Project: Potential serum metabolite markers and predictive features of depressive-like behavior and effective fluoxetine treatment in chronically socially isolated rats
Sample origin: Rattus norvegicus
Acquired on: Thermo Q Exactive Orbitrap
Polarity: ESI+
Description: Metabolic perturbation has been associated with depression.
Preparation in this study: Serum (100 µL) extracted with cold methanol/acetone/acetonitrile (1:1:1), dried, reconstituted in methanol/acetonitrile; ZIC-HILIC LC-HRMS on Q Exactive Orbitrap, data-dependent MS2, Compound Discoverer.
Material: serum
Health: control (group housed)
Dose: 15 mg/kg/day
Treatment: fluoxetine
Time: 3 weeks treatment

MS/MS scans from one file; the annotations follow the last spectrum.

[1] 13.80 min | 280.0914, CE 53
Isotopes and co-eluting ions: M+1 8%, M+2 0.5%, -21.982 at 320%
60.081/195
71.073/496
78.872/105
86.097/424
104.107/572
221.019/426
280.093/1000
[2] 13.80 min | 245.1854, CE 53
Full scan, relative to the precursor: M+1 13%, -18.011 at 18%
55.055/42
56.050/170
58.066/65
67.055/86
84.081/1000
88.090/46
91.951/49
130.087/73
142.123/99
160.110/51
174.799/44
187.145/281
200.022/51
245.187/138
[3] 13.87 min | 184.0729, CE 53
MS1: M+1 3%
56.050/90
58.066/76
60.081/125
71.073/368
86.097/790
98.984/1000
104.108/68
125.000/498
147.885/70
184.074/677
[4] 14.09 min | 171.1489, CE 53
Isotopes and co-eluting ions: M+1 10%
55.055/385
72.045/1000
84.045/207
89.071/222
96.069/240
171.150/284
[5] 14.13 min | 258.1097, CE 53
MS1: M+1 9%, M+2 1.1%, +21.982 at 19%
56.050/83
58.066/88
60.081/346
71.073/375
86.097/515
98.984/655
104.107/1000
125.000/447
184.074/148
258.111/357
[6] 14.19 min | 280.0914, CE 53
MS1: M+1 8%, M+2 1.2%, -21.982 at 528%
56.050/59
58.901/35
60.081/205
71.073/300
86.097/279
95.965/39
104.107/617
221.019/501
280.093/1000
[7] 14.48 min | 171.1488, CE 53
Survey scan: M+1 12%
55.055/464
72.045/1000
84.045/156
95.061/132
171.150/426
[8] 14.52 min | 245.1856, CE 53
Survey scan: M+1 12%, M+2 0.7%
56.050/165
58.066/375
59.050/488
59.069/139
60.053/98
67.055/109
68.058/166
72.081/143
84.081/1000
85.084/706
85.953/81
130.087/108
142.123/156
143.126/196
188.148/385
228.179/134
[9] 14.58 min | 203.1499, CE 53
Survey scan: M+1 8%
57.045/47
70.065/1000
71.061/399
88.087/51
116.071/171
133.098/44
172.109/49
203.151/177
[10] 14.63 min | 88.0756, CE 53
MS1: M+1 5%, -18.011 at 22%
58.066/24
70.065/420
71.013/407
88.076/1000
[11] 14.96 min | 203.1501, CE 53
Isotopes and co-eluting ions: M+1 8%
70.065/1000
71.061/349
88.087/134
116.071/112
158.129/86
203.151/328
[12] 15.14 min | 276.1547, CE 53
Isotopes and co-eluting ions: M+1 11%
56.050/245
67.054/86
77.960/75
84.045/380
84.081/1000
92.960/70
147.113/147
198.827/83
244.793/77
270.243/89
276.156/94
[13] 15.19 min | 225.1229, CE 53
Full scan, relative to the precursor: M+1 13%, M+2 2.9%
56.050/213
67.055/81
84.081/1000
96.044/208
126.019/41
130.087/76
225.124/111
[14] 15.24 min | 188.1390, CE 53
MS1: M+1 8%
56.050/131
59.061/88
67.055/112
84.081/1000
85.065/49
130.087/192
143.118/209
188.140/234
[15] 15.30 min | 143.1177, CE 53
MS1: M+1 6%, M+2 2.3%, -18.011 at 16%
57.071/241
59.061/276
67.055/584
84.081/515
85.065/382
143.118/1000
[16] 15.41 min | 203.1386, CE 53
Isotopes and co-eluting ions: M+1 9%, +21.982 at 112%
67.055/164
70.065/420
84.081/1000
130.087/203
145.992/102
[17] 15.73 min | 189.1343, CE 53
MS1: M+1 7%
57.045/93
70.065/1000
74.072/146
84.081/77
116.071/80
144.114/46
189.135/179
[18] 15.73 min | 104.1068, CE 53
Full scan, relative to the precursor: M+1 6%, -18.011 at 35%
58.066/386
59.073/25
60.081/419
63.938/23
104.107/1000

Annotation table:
1 (280.0914): Neutral formula C8H20NO6P ([M+Na]+); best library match Glycero-3-phosphocholine, SMILES C[N+](C)(C)CCOP(=O)([O-])OCC(O)CO. Stereochemistry is not determined.
2 (245.1854): Composition C12H25N2O3+; not identified further. Class: Carboxylic acids and derivatives. Estimated probability 0.98.
3 (184.0729): Composition C5H15NO4P+; not identified further.
4 (171.1489): Ion C9H19N2O+, likely [M+H]+ of C9H18N2O; structure open. Class: Organic carbonic acids and derivatives.
Structure candidates for C9H18N2O [M+H]+, most likely first: 25% 3-Cyclohexyl-1,1-dimethylurea, CN(C)C(=O)NC1CCCCC1; 4% 1-Cyclohexyl-3-ethylurea, CCNC(=O)NC1CCCCC1; 71% none of these
5 (258.1097): C8H21NO6P, seen as [M]+. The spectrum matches Glycero-3-phosphocholine, C[N+](C)(C)CCOP(=O)(O)OCC(O)CO (MSI level 2).
6 (280.0914): Neutral formula C8H20NO6P ([M+Na]+); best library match Glycero-3-phosphocholine, SMILES C[N+](C)(C)CCOP(=O)([O-])OCC(O)CO. Compound class: Glycerophospholipids.
7 (171.1488): Composition C9H19N2O+; not identified further. Class: Organic carbonic acids and derivatives.
Structure candidates for C9H18N2O [M+H]+, most likely first: 25% 3-Cyclohexyl-1,1-dimethylurea, CN(C)C(=O)NC1CCCCC1; 75% none of these
8 (245.1856): Composition C12H25N2O3+; not identified further. Estimated probability 0.98.
9 (203.1499): Main product ions: 116.071 C5H10NO2+, 71.061 C3H7N2+, 70.065 C4H8N+. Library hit: Symmetric dimethylarginine; C8H18N4O2; [M+H]+; CN=C(NC)NCCCC(N)C(=O)O. Alternative with the same formula: N,N-dimethylarginine (CN(C)C(=N)NCCCC(N)C(=O)O).
10 (88.0756): Fragments: 70.065 C4H8N+, 58.066 C3H8N+. Ion C4H10NO+, likely [M+H]+ of C4H9NO; structure open. Estimated probability 0.93.
Structure candidates for C4H9NO [M+H]+, most likely first: 17% 2-(1-Aziridinyl)ethanol, OCCN1CC1; 6% pyrrolidin-3-ol, OC1CCNC1; 6% Morpholine, C1COCCN1; 4% 3-aminobutan-2-one, CC(=O)C(C)N; 67% none of these
11 (203.1501): Assigned ions: 88.087 C3H10N3+, 71.061 C3H7N2+, 70.065 C4H8N+. C8H18N4O2, seen as [M+H]+; assigned to Symmetric dimethylarginine, CN=C(NC)NCCCC(N)C(=O)O. Class: Carboxylic acids and derivatives. Estimated probability 0.93.
Structure candidates for C8H18N4O2 [M+H]+, most likely first: 93% Symmetric dimethylarginine, CN=C(NC)NCCCC(N)C(=O)O; 7% none of these
12 (276.1547): Ion C11H22N3O5+, likely [M+H]+ of C11H21N3O5; structure open. Class: Carboxylic acids and derivatives.
Structure candidates for C11H21N3O5 [M+H]+, most likely first: 18% gamma-Glutamyllysine, NCCCCC(NC(=O)CCC(N)C(=O)O)C(=O)O; 10% lysylglutamic acid, NCCCCC(N)C(=O)NC(CCC(=O)O)C(=O)O; 4% H-Glu-Lys-OH, NCCCCC(NC(=O)C(N)CCC(=O)O)C(=O)O; 4% NC(CCCCNC(=O)CCC(N)C(=O)O)C(=O)O; 64% none of these
13 (225.1229): Composition C11H17N2O3+; not identified further. Class: Carboxylic acids and derivatives. Estimated probability 1.00.
Structure candidates, most likely first: 22% 2-amino-6-(3-hydroxypyridin-1-ium-1-yl)hexanoic acid, NC(CCCC[n+]1cccc(O)c1)C(=O)O as [M]+; 6% NC(CCCCn1ccc(=O)cc1)C(=O)O as [M+H]+ (in silico); 72% none of these
14 (188.1390): [M+H]+ of NIL (C8H17N3O2); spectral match. C(CCCC(N)C(=O)O)N=C(C)N No standard was run, so an isomer is possible. Belongs to Organic acids and derivatives / Carboxylic acids and derivatives.
15 (143.1177): Composition C7H15N2O+; not identified further. Estimated probability 1.00.
16 (203.1386): Fragments: 130.087 C6H12NO2+, 84.081 C5H10N+, 70.065 C4H8N+. Composition C9H19N2O3+; not identified further. Class: Carboxylic acids and derivatives. Estimated probability 0.99.
17 (189.1343): Ion C7H17N4O2+, likely [M+H]+ of C7H16N4O2; structure open. Class: Carboxylic acids and derivatives. Estimated probability 1.00.
Structure candidates for C7H16N4O2 [M+H]+, most likely first: 11% N(5)-methyl-arginine, CN(CCCC(N)C(=O)O)C(=N)N; 89% none of these
18 (104.1068): C5H14NO, seen as [M]+; assigned to Choline, C[N+](C)(C)CCO. Class: Organonitrogen compounds. Estimated probability 0.92.
Structure candidates for C5H14NO [M]+, most likely first: 92% Choline, C[N+](C)(C)CCO; 8% none of these
